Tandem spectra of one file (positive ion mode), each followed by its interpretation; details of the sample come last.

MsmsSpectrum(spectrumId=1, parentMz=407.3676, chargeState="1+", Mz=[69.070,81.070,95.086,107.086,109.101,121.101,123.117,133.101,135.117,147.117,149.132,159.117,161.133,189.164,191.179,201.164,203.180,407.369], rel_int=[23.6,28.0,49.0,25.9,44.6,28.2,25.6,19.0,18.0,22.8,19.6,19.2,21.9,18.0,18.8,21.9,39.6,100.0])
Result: Fragment formulas: 203.180 C15H23+, 109.101 C8H13+, 95.086 C7H11+, 81.070 C6H9+. The ion is C30H47+. (p = 0.97). RT = 7.8 min

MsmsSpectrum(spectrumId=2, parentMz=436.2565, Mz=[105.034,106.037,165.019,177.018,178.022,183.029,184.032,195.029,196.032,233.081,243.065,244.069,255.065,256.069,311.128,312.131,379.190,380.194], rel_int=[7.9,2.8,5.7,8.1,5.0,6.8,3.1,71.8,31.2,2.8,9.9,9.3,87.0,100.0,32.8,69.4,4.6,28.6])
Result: No confident match or formula. RT = 8.1 min

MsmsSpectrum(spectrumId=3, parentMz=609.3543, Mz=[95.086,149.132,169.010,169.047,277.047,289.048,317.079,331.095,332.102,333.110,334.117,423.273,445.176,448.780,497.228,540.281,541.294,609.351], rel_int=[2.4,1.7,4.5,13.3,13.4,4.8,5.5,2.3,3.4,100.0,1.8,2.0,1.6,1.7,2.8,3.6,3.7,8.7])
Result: Unknown. RT = 7.8 min

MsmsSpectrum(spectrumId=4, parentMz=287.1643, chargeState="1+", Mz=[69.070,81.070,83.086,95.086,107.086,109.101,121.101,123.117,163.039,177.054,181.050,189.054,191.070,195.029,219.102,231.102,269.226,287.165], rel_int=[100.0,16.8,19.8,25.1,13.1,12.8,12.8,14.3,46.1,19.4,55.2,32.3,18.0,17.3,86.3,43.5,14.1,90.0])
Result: Assigned ions: 219.102 C13H15O3+, 69.070 C5H9+. The ion is C18H23O3+. (p = 0.99). RT = 8.0 min

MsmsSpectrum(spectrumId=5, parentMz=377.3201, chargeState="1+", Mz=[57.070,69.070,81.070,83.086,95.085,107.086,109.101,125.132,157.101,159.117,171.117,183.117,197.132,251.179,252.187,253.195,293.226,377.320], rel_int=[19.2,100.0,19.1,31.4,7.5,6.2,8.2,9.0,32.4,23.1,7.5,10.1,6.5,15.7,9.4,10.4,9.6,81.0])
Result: Fragment formulas: 157.101 C12H13+, 69.070 C5H9+. The ion is C28H41+. (p = 0.99). RT = 7.6 min

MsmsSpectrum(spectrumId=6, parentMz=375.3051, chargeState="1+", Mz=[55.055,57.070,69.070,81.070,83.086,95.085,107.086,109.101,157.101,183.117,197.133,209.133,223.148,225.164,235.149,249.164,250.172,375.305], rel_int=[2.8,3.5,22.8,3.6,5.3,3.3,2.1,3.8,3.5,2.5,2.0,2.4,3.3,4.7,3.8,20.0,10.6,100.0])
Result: Main product ions: 249.164 C19H21+, 235.149 C18H19+, 225.164 C17H21+, 109.101 C8H13+, 83.086 C6H11+, 69.070 C5H9+. The ion is C28H39+. (p = 1.00). RT = 7.9 min

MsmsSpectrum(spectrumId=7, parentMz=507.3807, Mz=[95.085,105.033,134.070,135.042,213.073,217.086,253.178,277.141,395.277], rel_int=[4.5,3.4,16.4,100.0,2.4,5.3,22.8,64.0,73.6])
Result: Unassigned. RT = 8.2 min

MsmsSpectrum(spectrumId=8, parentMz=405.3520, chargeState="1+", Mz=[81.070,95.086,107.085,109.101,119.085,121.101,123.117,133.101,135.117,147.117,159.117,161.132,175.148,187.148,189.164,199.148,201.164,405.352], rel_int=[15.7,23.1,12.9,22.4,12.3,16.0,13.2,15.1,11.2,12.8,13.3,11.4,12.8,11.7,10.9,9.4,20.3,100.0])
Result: Peaks explained: 201.164 C15H21+, 159.117 C12H15+, 123.117 C9H15+, 109.101 C8H13+, 95.086 C7H11+, 81.070 C6H9+. The ion is C30H45+. (p = 0.98). RT = 8.1 min

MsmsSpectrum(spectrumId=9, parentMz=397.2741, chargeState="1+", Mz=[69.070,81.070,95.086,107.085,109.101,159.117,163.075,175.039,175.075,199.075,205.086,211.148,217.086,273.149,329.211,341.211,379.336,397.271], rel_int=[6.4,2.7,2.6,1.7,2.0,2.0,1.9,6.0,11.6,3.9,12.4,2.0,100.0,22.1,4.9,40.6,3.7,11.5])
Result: Fragment formulas: 341.211 C22H29O3+, 217.086 C13H13O3+. The ion is C26H37O3+. (p = 1.00). RT = 7.9 min

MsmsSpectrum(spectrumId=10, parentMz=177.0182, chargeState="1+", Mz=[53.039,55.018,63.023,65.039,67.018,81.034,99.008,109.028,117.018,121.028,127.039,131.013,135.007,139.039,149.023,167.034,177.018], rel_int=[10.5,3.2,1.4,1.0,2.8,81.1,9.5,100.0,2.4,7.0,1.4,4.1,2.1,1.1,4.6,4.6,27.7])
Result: Main product ions: 149.023 C8H5O3+, 121.028 C7H5O2+. The ion is C9H5O4+. (p = 0.99). RT = 7.9 min

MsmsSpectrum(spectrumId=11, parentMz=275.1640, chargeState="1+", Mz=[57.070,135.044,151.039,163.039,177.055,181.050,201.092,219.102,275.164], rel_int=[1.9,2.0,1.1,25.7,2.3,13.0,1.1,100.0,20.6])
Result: Ion formula probably C17H23O3+. (p = 0.80). RT = 7.6 min

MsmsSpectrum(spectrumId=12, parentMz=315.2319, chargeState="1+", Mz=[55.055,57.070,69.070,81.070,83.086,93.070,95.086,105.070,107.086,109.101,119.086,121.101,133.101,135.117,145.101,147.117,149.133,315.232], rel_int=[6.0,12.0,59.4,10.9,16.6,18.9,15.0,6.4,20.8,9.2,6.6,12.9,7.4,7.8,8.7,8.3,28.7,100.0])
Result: Assigned ions: 149.133 C11H17+, 69.070 C5H9+. The ion is C21H31O2+. (p = 1.00). RT = 7.8 min

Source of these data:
Source given for the study: environmental samples
Mass spectrometer: Q Exactive
Method: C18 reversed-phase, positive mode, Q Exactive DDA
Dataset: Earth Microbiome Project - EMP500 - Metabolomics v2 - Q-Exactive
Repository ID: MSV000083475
